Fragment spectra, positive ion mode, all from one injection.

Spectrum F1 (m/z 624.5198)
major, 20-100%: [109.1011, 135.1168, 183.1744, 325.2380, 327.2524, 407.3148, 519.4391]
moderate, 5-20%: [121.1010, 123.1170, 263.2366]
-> [M+NH4]+ of TG 34:2, C37H66O6 (rule-based lipid annotation). Eluted at 8.9 min.
Peak formulas, by exact mass: 519.4391 = C33H59O4+; 407.3148 = C25H43O4+; 327.2524 = C19H35O4+; 325.2380 = C19H33O4+; 263.2366 = C18H31O+; 183.1744 = C12H23O+; 135.1168 = C10H15+; 123.1170 = C9H15+; 109.1011 = C8H13+

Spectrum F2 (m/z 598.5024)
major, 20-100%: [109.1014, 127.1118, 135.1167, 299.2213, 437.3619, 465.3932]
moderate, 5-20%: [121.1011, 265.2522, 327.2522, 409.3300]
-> [M+NH4]+ of TG 32:1, C35H64O6 (rule-based lipid annotation). Eluted at 8.8 min.
Peak formulas, by exact mass: 465.3932 = C29H53O4+; 437.3619 = C27H49O4+; 409.3300 = C25H45O4+; 327.2522 = C19H35O4+; 299.2213 = C17H31O4+; 265.2522 = C18H33O+; 135.1167 = C10H15+; 127.1118 = C8H15O+; 109.1014 = C8H13+

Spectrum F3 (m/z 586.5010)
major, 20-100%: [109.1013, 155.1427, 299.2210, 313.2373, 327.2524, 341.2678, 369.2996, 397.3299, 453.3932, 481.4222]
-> triacylglycerol; TG 31:0; C34H64O6; [M+NH4]+. Eluted at 9.0 min.
Peak formulas, by exact mass: 453.3932 = C28H53O4+; 397.3299 = C24H45O4+; 369.2996 = C22H41O4+; 341.2678 = C20H37O4+; 327.2524 = C19H35O4+; 313.2373 = C18H33O4+; 299.2210 = C17H31O4+; 155.1427 = C10H19O+; 109.1013 = C8H13+

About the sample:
The study covers: Homo sapiens, Felis catus
MS platform: qExactive
Extract: 70% methanol swab extract
Method: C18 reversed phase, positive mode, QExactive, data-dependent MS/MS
Dataset: Fermentation Festival Samples GNPS
MassIVE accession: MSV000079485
